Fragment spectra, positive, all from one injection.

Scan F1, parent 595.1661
295.060 18 C17H11O5+
307.060 17 C18H11O5+
325.071 68 C18H13O6+
337.071 37 C19H13O6+
349.070 21
355.081 38 C19H15O7+
379.081 69
391.081 32
403.081 32
409.091 60
421.091 43
427.103 60 C22H19O9+
439.102 48
457.113 100 C23H21O10+
463.100 14 C25H19O9+
475.123 20
481.113 37 C25H21O10+
499.124 17 C25H23O11+
511.128 19
523.122 26 C27H23O11+
541.133 30 C27H25O12+
559.145 22 C27H27O13+
What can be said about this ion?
Vicenin 2, C27H30O15, [M+H]+, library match (level 2). SMILES O=c1cc(-c2ccc(O)cc2)oc2c(C3OC(CO)C(O)C(O)C3O)c(O)c(C3OC(CO)C(O)C(O)C3O)c(O)c12. (Flavonoids). RT = 3.8 min

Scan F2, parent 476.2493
70.954 2
70.989 3
85.029 7 C4H5O2+
99.081 3
105.019 8 C3H5O4+
119.086 23 C9H11+
127.039 10 C6H7O3+
133.101 49 C10H13+
135.117 7 C10H15+
145.050 4 C6H9O4+
157.184 3
175.148 100 C13H19+
193.158 24 C13H21O+
211.169 25 C13H23O2+
252.098 3
274.740 4
367.413 3
384.667 3
Which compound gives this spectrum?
Ion C22H38NO10+, likely [M+NH4]+ of C22H34O10; structure open. RT = 5.3 min.
Chance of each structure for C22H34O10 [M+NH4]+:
CC1=CC(=O)CC(C)(C)C1CCC(C)OC1OC(COC(=O)CC(=O)O)C(O)C(O)C1O, p=0.38
CC(=O)CCC1=C(C)CC(OC2OC(COC(=O)CC(=O)O)C(O)C(O)C2O)CC1(C)C (in silico), p=0.04
other, p=0.58

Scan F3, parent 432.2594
85.065 3
89.060 1
95.086 7 C7H11+
107.086 2
113.060 6 C6H9O2+
119.085 2
121.100 2
123.081 5 C8H11O+
133.086 1
135.117 5 C10H15+
147.116 1
149.096 13 C10H13O+
151.148 2
161.132 8 C12H17+
163.112 6 C11H15O+
165.091 1
165.127 4
179.143 3
189.127 11 C13H17O+
207.138 100 C13H19O2+
225.148 7 C13H21O3+
231.934 1
What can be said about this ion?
Ion C21H38NO8+, likely [M+NH4]+ of C21H34O8; structure open. RT = 3.9 min

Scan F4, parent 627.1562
61.029 1
69.034 2
85.029 13 C4H5O2+
97.029 3
109.029 1
127.039 5 C6H7O3+
145.049 4 C6H9O4+
303.050 100 C15H11O7+
345.060 2
465.103 12 C21H21O12+
Annotation?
Quercetin 3-O-sophoroside, O=c1c(OC2OC(CO)C(O)C(O)C2OC2OC(CO)C(O)C(O)C2O)c(-c2ccc(O)c(O)c2)oc2cc(O)cc(O)c12 or a close isomer (C27H30O17, [M+H]+). Class: Flavonoids. RT = 4.2 min.
Chance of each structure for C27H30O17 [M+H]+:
q-Gal-glu, O=c1c(OC2OC(CO)C(O)C(O)C2O)c(-c2ccc(O)c(O)c2)oc2cc(OC3OC(CO)C(O)C(O)C3O)cc(O)c12, p=0.24
Quercetin 3-gentiobioside, O=c1c(OC2OC(COC3OC(CO)C(O)C(O)C3O)C(O)C(O)C2O)c(-c2ccc(O)c(O)c2)oc2cc(O)cc(O)c12, p=0.07
Quercetin 3-O-sophoroside, O=c1c(OC2OC(CO)C(O)C(O)C2OC2OC(CO)C(O)C(O)C2O)c(-c2ccc(O)c(O)c2)oc2cc(O)cc(O)c12, p=0.07
Quercetin-3,4'-O-di-beta-glucoside, O=c1c(OC2OC(CO)C(O)C(O)C2O)c(-c2ccc(OC3OC(CO)C(O)C(O)C3O)c(O)c2)oc2cc(O)cc(O)c12, p=0.04
Quercetin 3-beta-laminaribioside, O=c1c(OC2OC(CO)C(O)C(OC3OC(CO)C(O)C(O)C3O)C2O)c(-c2ccc(O)c(O)c2)oc2cc(O)cc(O)c12, p=0.04
other, p=0.54

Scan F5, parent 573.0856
51.017 1
167.032 2 C6H8NaO4+
185.042 2 C6H10NaO5+
227.053 7 C8H12NaO6+
271.043 17 C9H12NaO8+
324.025 7 C15H9NaO7+•
325.032 34 C15H10NaO7+
336.173 3
336.207 2
368.998 2
487.085 7 C21H20NaO12+
529.097 24 C23H22NaO13+
573.085 100 precursor
What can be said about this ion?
[M+Na]+ of C24H22O15. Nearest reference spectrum Quercetin 3-O-malonylglucoside, O=C(O)CC(=O)OCC1OC(Oc2c(-c3ccc(O)c(O)c3)oc3cc(O)cc(O)c3c2=O)C(O)C(O)C1O; the fit is partial, so an isomer is as likely. Class: Flavonoids. RT = 4.7 min

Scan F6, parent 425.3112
57.034 8 C3H5O+
59.050 100 C3H7O+
65.004 3
82.868 3
87.864 3
106.937 3
115.075 3 C6H11O2+
117.091 40 C6H13O2+
138.008 3
175.133 11 C9H19O3+
216.237 3
269.797 3
273.073 5
336.319 4
336.353 6
What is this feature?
[M+H]+ of PPG (7) (C21H44O8); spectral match. CC(O)COC(C)COC(C)COC(C)COC(C)COC(C)COC(C)CO. Belongs to Organooxygen compounds. RT = 6.2 min

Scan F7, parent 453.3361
81.071 9 C6H9+
95.086 25 C7H11+
107.086 9 C8H11+
109.102 13 C8H13+
121.101 9 C9H13+
133.101 10 C10H13+
145.101 11 C11H13+
147.117 12 C11H15+
159.117 11 C12H15+
161.132 16 C12H17+
173.133 10 C13H17+
175.148 10 C13H19+
179.143 10 C12H19O+
187.148 12 C14H19+
201.164 17 C15H21+
213.164 11 C16H21+
215.179 14 C16H23+
221.153 13 C14H21O2+
229.195 20 C17H25+
407.330 10 C29H43O+
435.326 100 C30H43O2+
453.336 70 precursor
Which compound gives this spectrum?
Ion formula C30H45O3+; adduct and structure open. RT = 5.4 min

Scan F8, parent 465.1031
69.034 1
85.029 4
97.029 2
127.039 3
137.023 100 C7H5O3+
139.039 1
145.049 1
155.034 1
299.076 11 C13H15O8+
303.050 57 C15H11O7+
What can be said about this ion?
Ion formula C21H21O12+; adduct and structure open. RT = 4.1 min

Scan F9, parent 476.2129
57.034 12 C3H5O+
61.029 9 C2H5O2+
69.034 11 C4H5O+
73.029 97 C3H5O2+
85.029 62 C4H5O2+
91.039 5 C3H7O3+
97.029 48 C5H5O2+
115.039 60 C5H7O3+
127.039 33 C6H7O3+
133.049 62 C5H9O4+
137.060 14 C8H9O2+
144.066 5
145.050 55 C6H9O4+
150.077 7 C5H12NO4+
162.076 6 C6H12NO4+
163.060 11 C6H11O5+
165.091 100 C10H13O2+
173.081 6 C8H13O4+
211.097 5 C11H15O4+
223.060 5 C11H11O5+
241.070 9 C11H13O6+
259.081 6 C11H15O7+
Best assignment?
Ion C21H34NO11+, likely [M+NH4]+ of C21H30O11; structure open. Class: Organooxygen compounds. RT = 4.8 min.
Chance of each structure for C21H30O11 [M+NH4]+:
Gein, C=CCc1ccc(OC2OC(COC3OCC(O)C(O)C3O)C(O)C(O)C2O)c(OC)c1, p=0.44
other, p=0.56

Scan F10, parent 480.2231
61.080 4
70.005 5
85.122 4
149.060 16 C9H9O2+
153.092 6 C9H13O2+
161.998 6
177.054 21 C10H9O3+
181.086 16 C10H13O3+
209.081 100 C11H13O4+
331.118 5 C18H19O6+
336.157 12 C18H24O6+•
Which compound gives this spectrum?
Ion C24H34NO9+, likely [M+NH4]+ of C24H30O9; structure open. RT = 4.2 min

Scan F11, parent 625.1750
57.035 2
71.050 6 C4H7O+
85.029 12 C4H5O2+
96.117 2
129.055 3
287.074 4
317.066 100 C16H13O7+
336.160 4
336.195 5
359.217 3
361.090 9 C18H17O8+
379.100 20
625.173 26 precursor
What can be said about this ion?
Ion formula C28H33O16+; adduct and structure open. Class: Flavonoids. RT = 4.6 min

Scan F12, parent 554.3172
85.029 7 C4H5O2+
95.086 4 C7H11+
99.081 4
107.086 3
111.081 4
121.101 8 C9H13+
125.097 2
127.040 2
145.050 8 C6H9O4+
163.061 3
177.164 100 C13H21+
195.174 23 C13H23O+
211.183 2
213.185 29 C13H25O2+
296.740 2
321.755 2
Best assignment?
Ion C25H48NO12+, likely [M+NH4]+ of C25H44O12; structure open. RT = 4.0 min

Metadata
Organism: Canistrum seidelianum
Acquired on: Orbitrap Fusion
This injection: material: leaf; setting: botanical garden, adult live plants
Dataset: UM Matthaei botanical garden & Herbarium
Tags: Plant peptides
